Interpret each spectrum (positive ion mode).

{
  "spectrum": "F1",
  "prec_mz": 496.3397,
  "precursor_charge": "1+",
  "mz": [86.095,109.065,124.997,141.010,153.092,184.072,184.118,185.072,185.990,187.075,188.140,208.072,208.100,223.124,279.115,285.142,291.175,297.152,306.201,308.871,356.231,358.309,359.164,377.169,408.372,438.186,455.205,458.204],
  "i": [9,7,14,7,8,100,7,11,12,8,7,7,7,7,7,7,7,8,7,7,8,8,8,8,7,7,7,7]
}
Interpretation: Ion formula C24H51NO7P+; adduct and structure open. Class: Glycerophospholipids. (p = 0.97). Elutes at 6.7 min.
Fragment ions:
- 109.065 C7H9O+
- 153.092 C9H13O2+
- 184.072 C5H15NO4P+
- 187.075 C12H11O2+

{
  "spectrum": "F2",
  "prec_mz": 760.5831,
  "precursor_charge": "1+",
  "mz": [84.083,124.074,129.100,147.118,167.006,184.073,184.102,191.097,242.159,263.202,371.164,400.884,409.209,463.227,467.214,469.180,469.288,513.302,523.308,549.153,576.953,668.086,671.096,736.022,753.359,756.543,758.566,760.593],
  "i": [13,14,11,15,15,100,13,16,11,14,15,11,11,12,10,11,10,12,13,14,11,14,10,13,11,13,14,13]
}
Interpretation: [M+H]+ of PC 34:1, C42H82NO8P (rule-based lipid annotation). Elutes at 7.0 min.
Fragment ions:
- 124.074 C7H10NO+
- 147.118 C11H15+
- 184.073 C5H15NO4P+
- 263.202 C17H27O2+
- 760.593 C42H83NO8P+ precursor

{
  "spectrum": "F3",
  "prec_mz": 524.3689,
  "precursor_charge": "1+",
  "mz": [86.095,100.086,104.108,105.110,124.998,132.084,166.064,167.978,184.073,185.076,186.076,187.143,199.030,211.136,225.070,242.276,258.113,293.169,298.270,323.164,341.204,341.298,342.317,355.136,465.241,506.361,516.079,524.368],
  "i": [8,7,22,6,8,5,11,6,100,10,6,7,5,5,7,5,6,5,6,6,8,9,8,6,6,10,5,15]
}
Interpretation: Lipid: LPC 18:0 (C26H54NO7P, [M+H]+). Elutes at 7.4 min.
Fragment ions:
- 86.095 C5H12N+
- 104.108 C5H14NO+
- 184.073 C5H15NO4P+
- 323.164 C14H28O6P+
- 342.317 C24H40N+
- 506.361 C26H53NO6P+ (H2O lost)
- 524.368 C26H55NO7P+ precursor

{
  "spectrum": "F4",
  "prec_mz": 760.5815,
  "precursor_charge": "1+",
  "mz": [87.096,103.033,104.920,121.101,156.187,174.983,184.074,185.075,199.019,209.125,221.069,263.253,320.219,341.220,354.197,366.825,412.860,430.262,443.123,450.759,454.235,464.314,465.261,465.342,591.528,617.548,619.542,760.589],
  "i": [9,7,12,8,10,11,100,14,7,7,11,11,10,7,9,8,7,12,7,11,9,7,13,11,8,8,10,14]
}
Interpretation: Lipid: PC 34:1 (C42H82NO8P, [M+H]+). Elutes at 7.5 min.
Fragment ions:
- 121.101 C9H13+
- 184.074 C5H15NO4P+
- 464.314 C23H47NO6P+
- 465.261 C22H42O8P+
- 619.542 C36H76O5P+
- 760.589 C42H83NO8P+ precursor

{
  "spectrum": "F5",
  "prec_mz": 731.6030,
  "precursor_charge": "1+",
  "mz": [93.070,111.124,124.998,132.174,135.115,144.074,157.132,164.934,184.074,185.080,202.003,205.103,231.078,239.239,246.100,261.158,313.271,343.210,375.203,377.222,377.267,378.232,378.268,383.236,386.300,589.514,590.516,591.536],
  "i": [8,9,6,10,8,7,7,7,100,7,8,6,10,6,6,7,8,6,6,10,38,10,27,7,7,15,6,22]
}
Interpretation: Level 3: SM 36:1;O2 | C41H83N2O6P | [M+H]+. Elutes at 8.1 min.
Fragment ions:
- 93.070 C7H9+
- 124.998 C4HN2O3+
- 157.132 C8H17N2O+
- 184.074 C5H15NO4P+
- 239.239 C16H31O+
- 261.158 C15H21N2O2+
- 313.271 C19H37O3+
- 375.203 C17H32N2O5P+

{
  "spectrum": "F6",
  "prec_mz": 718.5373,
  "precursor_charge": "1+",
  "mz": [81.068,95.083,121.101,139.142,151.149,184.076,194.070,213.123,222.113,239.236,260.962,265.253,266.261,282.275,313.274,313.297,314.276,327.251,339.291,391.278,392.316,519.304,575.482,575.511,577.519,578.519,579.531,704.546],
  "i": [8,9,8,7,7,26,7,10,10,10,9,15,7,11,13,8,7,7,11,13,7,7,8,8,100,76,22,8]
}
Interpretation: Ion formula C39H77NO8P+; adduct and structure open. (p = 0.99). Elutes at 8.3 min.
Fragment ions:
- 121.101 C9H13+
- 151.149 C11H19+
- 184.076 C12H10NO+
- 222.113 C12H16NO3+
- 239.236 C16H31O+
- 265.253 C18H33O+
- 313.274 C19H37O3+
- 327.251 C19H35O4+
- 339.291 C21H39O3+
- 392.316 C24H42NO3+
- 519.304 C26H48O8P+
- 575.482 C33H68O5P+
- 577.519 C37H69O4+

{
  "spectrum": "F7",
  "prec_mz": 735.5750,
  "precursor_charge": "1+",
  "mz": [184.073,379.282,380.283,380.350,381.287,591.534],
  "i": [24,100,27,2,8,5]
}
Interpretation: Ion formula C42H80NaO8+; adduct and structure open. (p = 0.95). Elutes at 8.5 min.

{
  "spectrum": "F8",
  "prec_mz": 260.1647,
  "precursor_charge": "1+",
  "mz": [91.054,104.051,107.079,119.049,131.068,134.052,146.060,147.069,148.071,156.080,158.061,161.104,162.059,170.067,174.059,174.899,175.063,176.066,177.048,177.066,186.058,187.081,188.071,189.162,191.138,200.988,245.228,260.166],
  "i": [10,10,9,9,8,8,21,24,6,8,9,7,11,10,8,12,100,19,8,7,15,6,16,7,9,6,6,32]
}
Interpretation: C16H22NO2+; most likely C16H21NO2 as [M+H]+. No structure assigned. (p = 0.91). Elutes at 8.5 min.
Ranked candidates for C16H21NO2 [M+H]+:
- 2-heptyl-3-hydroxy-4(1H)-Quinolone, CCCCCCCc1nc2ccccc2c(O)c1O 20%
- not listed 80%
Fragment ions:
- 91.054 C7H7+
- 119.049 C8H7O+
- 146.060 C9H8NO+
- 156.080 C11H10N+
- 158.061 C10H8NO+
- 188.071 C11H10NO2+ (C5H12 lost)
- 260.166 C16H22NO2+ precursor

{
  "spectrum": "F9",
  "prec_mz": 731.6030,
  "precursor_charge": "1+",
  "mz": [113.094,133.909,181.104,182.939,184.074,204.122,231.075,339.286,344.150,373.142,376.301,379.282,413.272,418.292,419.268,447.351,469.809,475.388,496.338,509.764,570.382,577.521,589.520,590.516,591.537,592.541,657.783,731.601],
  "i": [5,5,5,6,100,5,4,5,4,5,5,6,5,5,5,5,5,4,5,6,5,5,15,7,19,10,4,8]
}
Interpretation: Level 3: SM 36:1;O2 | C41H83N2O6P | [M+H]+. Only the total of carbons and double bonds is known. Elutes at 8.7 min.
Fragment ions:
- 184.074 C5H15NO4P+
- 376.301 C27H38N+
- 419.268 C20H40N2O5P+
- 592.541 C34H75NO4P+
- 731.601 C41H84N2O6P+ precursor

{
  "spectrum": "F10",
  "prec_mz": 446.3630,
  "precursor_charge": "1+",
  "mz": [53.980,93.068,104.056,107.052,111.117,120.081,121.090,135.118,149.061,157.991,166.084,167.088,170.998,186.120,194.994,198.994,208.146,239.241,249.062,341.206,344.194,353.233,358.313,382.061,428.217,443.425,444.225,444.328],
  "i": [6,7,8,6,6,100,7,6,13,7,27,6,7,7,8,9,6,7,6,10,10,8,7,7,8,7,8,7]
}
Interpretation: Ion formula C28H48NO3+; adduct and structure open. (p = 1.00). Elutes at 9.8 min.
Ranked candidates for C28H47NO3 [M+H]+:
- 2-(nonadecanoylamino)-3-phenylpropanoic acid, CCCCCCCCCCCCCCCCCCC(=O)NC(Cc1ccccc1)C(=O)O (in silico) 8%
- methyl (2S)-2-(octadecanoylamino)-3-phenylpropanoate, CCCCCCCCCCCCCCCCCC(=O)NC(Cc1ccccc1)C(=O)OC (in silico) 6%
- not listed 86%
Fragment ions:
- 111.117 C8H15+
- 120.081 C8H10N+
- 135.118 C10H15+
- 358.313 C24H40NO+ (C4H8O2 lost)

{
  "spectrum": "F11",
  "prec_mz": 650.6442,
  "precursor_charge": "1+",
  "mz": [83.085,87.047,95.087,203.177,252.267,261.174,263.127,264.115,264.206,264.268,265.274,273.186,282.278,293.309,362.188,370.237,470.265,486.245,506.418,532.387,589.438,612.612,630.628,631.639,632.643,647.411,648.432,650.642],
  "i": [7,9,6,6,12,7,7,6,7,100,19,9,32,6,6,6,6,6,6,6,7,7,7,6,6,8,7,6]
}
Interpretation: Head-group and chain ions give ceramide: Cer 18:1;O2/24:0, C42H83NO3, [M+H]+. Elutes at 10.0 min.
Fragment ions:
- 83.085 C6H11+
- 95.087 C7H11+
- 252.267 C17H34N+
- 264.268 C18H34N+
- 282.278 C18H36NO+
- 650.642 C42H84NO3+ precursor

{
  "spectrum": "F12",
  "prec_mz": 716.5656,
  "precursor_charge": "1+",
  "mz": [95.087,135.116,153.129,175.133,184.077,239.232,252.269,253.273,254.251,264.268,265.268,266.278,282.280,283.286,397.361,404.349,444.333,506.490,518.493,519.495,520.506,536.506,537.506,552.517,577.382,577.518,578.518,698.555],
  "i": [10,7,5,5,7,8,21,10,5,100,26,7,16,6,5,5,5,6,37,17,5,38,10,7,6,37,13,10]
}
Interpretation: C40H78NO9+; most likely C40H77NO9 as [M+H]+. No structure assigned. (p = 0.94). Elutes at 10.6 min.
Fragment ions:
- 95.087 C7H11+
- 135.116 C10H15+
- 153.129 C10H17O+
- 175.133 C9H19O3+
- 252.269 C17H34N+
- 264.268 C18H34N+
- 282.280 C18H36NO+
- 444.333 C24H46NO6+
- 506.490 C33H64NO2+
- 518.493 C34H64NO2+
- 520.506 C34H66NO2+
- 536.506 C34H66NO3+
- 537.506 C38H65O+
- 552.517 C38H66NO+
- 577.518 C37H69O4+
- 578.518 C36H68NO4+
- 698.555 C40H76NO8+ (H2O lost)

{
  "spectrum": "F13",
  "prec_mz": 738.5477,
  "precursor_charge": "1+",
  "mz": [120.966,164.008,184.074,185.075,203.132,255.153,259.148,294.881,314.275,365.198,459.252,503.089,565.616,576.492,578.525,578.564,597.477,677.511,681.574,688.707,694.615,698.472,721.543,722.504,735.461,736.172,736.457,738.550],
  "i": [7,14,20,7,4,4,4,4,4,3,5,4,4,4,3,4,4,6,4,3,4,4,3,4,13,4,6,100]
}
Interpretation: [M+H]+ of PC O-34:5, C42H76NO7P (rule-based lipid annotation). Elutes at 10.6 min.
Fragment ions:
- 459.252 C23H40O7P+
- 578.564 C41H72N+
- 738.550 C42H77NO7P+ precursor

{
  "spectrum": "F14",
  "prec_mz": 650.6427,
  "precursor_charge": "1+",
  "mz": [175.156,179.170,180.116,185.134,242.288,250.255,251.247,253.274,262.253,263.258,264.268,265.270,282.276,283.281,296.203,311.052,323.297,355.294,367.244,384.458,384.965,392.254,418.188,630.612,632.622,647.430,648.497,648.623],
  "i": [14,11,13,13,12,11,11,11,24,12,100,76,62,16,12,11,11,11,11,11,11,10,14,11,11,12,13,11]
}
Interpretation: ceramide; Cer 18:1;O2/24:0; C42H83NO3; [M+H]+. Elutes at 10.7 min.
Fragment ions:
- 185.134 C14H17+
- 262.253 C18H32N+
- 264.268 C18H34N+
- 323.297 C21H39O2+

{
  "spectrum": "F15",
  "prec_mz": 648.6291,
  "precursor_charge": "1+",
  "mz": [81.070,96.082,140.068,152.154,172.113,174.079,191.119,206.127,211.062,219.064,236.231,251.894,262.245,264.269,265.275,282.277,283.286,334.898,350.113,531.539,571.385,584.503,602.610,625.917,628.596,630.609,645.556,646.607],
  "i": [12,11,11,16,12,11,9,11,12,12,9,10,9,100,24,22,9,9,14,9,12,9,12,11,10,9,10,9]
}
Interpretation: Level 3: Cer 18:1;O2/24:1 | C42H81NO3 | [M+H]+. Elutes at 11.6 min.
Fragment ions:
- 81.070 C6H9+
- 96.082 C6H10N+
- 172.113 C12H14N+
- 264.269 C18H34N+
- 282.277 C18H36NO+

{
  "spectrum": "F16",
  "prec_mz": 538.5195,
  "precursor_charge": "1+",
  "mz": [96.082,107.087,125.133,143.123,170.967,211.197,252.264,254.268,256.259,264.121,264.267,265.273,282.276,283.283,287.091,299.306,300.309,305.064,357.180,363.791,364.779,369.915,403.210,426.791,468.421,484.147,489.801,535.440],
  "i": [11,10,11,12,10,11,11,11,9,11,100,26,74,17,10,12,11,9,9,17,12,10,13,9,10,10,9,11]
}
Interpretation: Lipid: Cer 18:1;O2/16:0 (C34H67NO3, [M+H]+). Elutes at 11.7 min.
Fragment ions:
- 96.082 C6H10N+
- 125.133 C9H17+
- 264.267 C18H34N+

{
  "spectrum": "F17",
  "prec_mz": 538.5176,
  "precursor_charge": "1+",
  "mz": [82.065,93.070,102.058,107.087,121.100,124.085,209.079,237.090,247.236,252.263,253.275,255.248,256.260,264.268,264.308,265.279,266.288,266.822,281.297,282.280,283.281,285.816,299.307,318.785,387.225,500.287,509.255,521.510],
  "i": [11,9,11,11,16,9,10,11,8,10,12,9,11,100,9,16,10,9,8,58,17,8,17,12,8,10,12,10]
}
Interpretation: Level 3: Cer 18:1;O2/16:0 | C34H67NO3 | [M+H]+. Elutes at 12.3 min.
Fragment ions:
- 82.065 C5H8N+
- 93.070 C7H9+
- 107.087 C8H11+
- 264.268 C18H34N+
- 282.280 C18H36NO+

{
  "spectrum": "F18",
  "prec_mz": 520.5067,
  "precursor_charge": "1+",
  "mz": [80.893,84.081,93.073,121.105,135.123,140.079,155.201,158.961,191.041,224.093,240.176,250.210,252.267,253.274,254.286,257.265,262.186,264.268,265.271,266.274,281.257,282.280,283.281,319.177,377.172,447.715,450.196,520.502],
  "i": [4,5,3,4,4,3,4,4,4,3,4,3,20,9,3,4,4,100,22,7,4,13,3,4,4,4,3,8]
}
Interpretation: Cer 18:1;O2/16:0, C34H67NO3, [M+H-H2O]+; ceramide by its class-specific fragments. Double-bond positions are not determined. Elutes at 12.6 min.
Fragment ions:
- 84.081 C5H10N+
- 252.267 C17H34N+
- 264.268 C18H34N+
- 282.280 C18H36NO+

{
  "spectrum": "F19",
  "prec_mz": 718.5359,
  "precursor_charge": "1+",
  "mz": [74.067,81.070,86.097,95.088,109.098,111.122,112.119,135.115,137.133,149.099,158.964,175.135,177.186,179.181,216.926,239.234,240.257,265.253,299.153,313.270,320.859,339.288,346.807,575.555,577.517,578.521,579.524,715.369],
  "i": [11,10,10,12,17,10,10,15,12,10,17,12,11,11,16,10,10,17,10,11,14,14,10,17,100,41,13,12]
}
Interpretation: Level 3: PE 34:1 | C39H76NO8P | [M+H]+. Elutes at 13.2 min.
Fragment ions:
- 81.070 C6H9+
- 137.133 C10H17+
- 179.181 C13H23+
- 265.253 C18H33O+
- 339.288 C21H39O3+
- 577.517 C37H69O4+

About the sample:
Species named by the depositors: Homo sapiens
Acquired on: maXis
Preparation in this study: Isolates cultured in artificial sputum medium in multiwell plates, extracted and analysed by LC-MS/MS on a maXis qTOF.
Medium: artificial sputum medium
Material: culture
Title: CF Strains ASM Media
Tags: Cystic Fibrosis, isolates, pathogen
MassIVE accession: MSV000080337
